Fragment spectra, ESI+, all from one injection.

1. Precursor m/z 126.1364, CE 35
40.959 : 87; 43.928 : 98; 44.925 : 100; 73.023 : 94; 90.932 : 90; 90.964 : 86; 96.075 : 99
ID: No annotation. tR 1.4 min.

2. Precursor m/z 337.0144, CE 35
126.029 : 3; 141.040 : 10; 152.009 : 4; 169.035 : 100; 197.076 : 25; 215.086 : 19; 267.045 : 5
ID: Unknown. tR 1.5 min.

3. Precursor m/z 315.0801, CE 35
56.966 : 1; 57.993 : 2; 62.081 : 2; 72.080 : 4 C4H10N+; 88.032 : 2; 125.105 : 2; 132.065 : 5; 138.052 : 5 C5H9NNaO2+; 154.011 : 5 C4H5NNaO4+; 156.026 : 2 C4H7NNaO4+; 164.142 : 2; 182.042 : 40 C6H9NNaO4+; 211.067 : 2; 257.074 : 7 C8H14N2NaO6+ (C2H2O2 lost); 315.080 : 100 precursor
ID: [M+Na]+ of C10H16N2O8. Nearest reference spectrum EDTA, O=C(O)CN(CCN(CC(=O)O)CC(=O)O)CC(=O)O; the fit is partial, so an isomer is as likely. tR 1.4 min.

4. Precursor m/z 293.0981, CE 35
56.049 : 7 C3H6N+; 60.044 : 6 C2H6NO+; 74.060 : 13 C3H8NO+; 86.060 : 23 C4H8NO+; 88.039 : 10 C3H6NO2+; 102.055 : 8 C4H8NO2+; 114.055 : 17 C5H8NO2+; 132.065 : 90 C5H10NO3+; 160.060 : 100 C6H10NO4+
ID: Putatively EDTA (C10H16N2O8, [M+H]+): O=C(O)CN(CCN(CC(=O)O)CC(=O)O)CC(=O)O. tR 1.4 min.

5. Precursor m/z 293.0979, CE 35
56.049 : 8 C3H6N+; 60.044 : 7 C2H6NO+; 74.060 : 16 C3H8NO+; 86.060 : 27 C4H8NO+; 88.039 : 11 C3H6NO2+; 102.055 : 9 C4H8NO2+; 114.055 : 18 C5H8NO2+; 132.065 : 98 C5H10NO3+; 160.060 : 100 C6H10NO4+
ID: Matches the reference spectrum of EDTA. Formula C10H16N2O8, ion [M+H]+, structure O=C(O)CN(CCN(CC(=O)O)CC(=O)O)CC(=O)O. tR 1.5 min.

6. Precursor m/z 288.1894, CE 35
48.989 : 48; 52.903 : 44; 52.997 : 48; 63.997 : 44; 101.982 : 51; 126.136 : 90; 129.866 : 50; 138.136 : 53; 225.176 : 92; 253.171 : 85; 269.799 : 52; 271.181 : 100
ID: Unassigned. tR 1.5 min.

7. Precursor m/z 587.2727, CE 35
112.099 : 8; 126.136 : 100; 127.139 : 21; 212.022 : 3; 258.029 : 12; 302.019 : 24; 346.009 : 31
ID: Not annotated. tR 1.4 min.

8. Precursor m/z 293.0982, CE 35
56.049 : 7 C3H6N+; 60.044 : 6 C2H6NO+; 74.060 : 14 C3H8NO+; 86.060 : 25 C4H8NO+; 88.039 : 10 C3H6NO2+; 102.055 : 8 C4H8NO2+; 114.055 : 17 C5H8NO2+; 132.065 : 94 C5H10NO3+; 160.060 : 100 C6H10NO4+
ID: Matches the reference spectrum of EDTA. Formula C10H16N2O8, ion [M+H]+, structure O=C(O)CN(CCN(CC(=O)O)CC(=O)O)CC(=O)O. Regioisomers cannot be ruled out by MS2. tR 1.4 min.

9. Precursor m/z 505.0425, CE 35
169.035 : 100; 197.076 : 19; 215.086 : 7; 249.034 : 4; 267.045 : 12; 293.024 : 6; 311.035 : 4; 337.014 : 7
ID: No confident match or formula. tR 1.5 min.

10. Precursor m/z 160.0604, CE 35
42.034 : 56 C2H4N+; 44.049 : 8 C2H6N+; 45.033 : 19 C2H5O+; 55.054 : 80 C4H7+; 56.049 : 100 C3H6N+; 56.942 : 32; 59.049 : 14 C3H7O+; 60.044 : 34 C2H6NO+; 60.080 : 56 C3H10N+ (C3O4 lost); 72.937 : 16; 74.060 : 41 C3H8NO+ (C3H2O3 lost); 86.060 : 76 C4H8NO+ (C2H2O3 lost); 88.039 : 30 C3H6NO2+ (C3H4O2 lost); 101.059 : 31 C5H9O2+ (CHNO2 lost); 102.055 : 8 C4H8NO2+ (C2H2O2 lost); 113.963 : 21; 114.055 : 30 C5H8NO2+ (CH2O2 lost); 132.065 : 32 C5H10NO3+ (CO lost)
ID: Composition C6H10NO4+; not identified further. Possibly formed in the source. (p = 0.99). tR 1.4 min.

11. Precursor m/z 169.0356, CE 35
43.029 : 75; 44.013 : 8 CH2NO+; 55.029 : 44 C2H3N2+; 69.008 : 24 C2HN2O+; 70.040 : 100; 81.070 : 3; 96.019 : 47 C3H2N3O+ (C2H3NO2 lost); 98.035 : 37 C3H4N3O+ (C2HNO2 lost); 99.018 : 4; 124.014 : 7 C4H2N3O2+ (CH3NO lost); 126.029 : 31 C4H4N3O2+ (HNCO lost); 141.040 : 53 C4H5N4O2+ (CO lost); 152.009 : 17; 169.035 : 78 precursor
ID: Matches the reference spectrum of Uric acid. Formula C5H4N4O3, ion [M+H]+, structure Oc1nc(O)c2nc(O)[nH]c2n1. May be an in-source fragment of scan 9. tR 1.5 min.

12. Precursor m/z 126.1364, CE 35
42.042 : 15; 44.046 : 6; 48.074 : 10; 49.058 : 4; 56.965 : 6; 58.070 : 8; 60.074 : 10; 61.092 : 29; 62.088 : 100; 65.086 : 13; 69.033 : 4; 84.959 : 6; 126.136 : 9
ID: Not annotated. tR 1.5 min.

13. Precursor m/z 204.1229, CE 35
43.018 : 4; 60.081 : 14 C3H10N+; 61.084 : 7; 85.028 : 100 C4H5O2+; 86.031 : 76
ID: Composition C9H18NO4+; not identified further. Likely class: Fatty Acyls. (p = 1.00). tR 1.5 min.
Structure candidates for C9H18NO4 [M+H]+, most likely first: Acetylcarnitine, CC(=O)OC(CC(=O)O)C[N+](C)(C)C: 0.30; not listed: 0.70

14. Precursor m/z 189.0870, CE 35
44.049 : 5 C2H6N+; 56.049 : 100 C3H6N+; 58.065 : 10 C3H8N+; 70.065 : 4 C4H8N+; 74.060 : 7 C3H8NO+; 84.080 : 92 C5H10N+; 102.055 : 66 C4H8NO2+ (C3H5NO2 lost); 126.091 : 18
ID: Composition C7H13N2O4+; not identified further. (p = 0.99). tR 1.4 min.

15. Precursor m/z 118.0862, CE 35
55.054 : 39 C4H7+ (CH5NO2 lost); 57.057 : 5; 72.080 : 100 C4H10N+ (CH2O2 lost)
ID: Composition C5H12NO2+; not identified further. (p = 1.00). tR 1.5 min.

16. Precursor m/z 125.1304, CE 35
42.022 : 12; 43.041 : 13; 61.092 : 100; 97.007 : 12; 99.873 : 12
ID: Not annotated. tR 1.4 min.

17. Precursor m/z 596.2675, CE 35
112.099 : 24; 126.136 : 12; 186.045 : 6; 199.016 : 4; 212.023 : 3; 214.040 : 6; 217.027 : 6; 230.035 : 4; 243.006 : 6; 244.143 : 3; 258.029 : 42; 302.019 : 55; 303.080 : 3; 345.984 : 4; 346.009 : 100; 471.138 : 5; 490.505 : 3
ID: Not annotated. tR 1.4 min.

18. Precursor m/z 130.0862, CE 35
56.049 : 11 C3H6N+ (C3H6O2 lost); 74.023 : 7 C2H4NO2+ (C4H8 lost); 84.044 : 6 C4H6NO+ (C2H6O lost); 84.080 : 100 C5H10N+ (CH2O2 lost); 130.086 : 8 precursor
ID: Composition C6H12NO2+; not identified further. Likely class: Carboxylic acids and derivatives. Possibly formed in the source. (p = 1.00). tR 1.5 min.

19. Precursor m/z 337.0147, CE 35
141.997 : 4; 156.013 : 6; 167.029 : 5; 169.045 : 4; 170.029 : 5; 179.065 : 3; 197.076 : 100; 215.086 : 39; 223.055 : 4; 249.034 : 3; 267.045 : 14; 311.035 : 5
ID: No annotation. tR 1.4 min.

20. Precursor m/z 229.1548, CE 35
58.065 : 13 C3H8N+; 59.073 : 4; 60.081 : 16 C3H10N+; 70.065 : 100 C4H8N+; 96.081 : 6 C6H10N+; 114.055 : 10 C5H8NO2+; 114.091 : 5 C6H12NO+; 115.964 : 4; 124.075 : 3; 142.086 : 41 C7H12NO2+ (C4H9NO lost); 229.154 : 40 precursor
ID: Composition C11H21N2O3+; not identified further. Likely class: Carboxylic acids and derivatives. (p = 0.99). tR 1.5 min.
Structure candidates for C11H20N2O3 [M]+, most likely first: Tmap, CC(C(=O)N1CCCC1C(=O)[O-])[N+](C)(C)C: 0.30; not listed: 0.70

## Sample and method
Source: Homo sapiens
Mass spectrometer: Thermo Orbitrap Fusion Lumos Tribrid
Study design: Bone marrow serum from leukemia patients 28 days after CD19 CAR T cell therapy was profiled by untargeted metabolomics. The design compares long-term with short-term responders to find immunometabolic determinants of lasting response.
Sample: clinical group: leukemia, short-term responder to CD19 CAR T therapy; method: reversed-phase positive; material: bone marrow serum; time: day 28 after CAR T infusion; treatment: CD19 CAR T cell therapy
Data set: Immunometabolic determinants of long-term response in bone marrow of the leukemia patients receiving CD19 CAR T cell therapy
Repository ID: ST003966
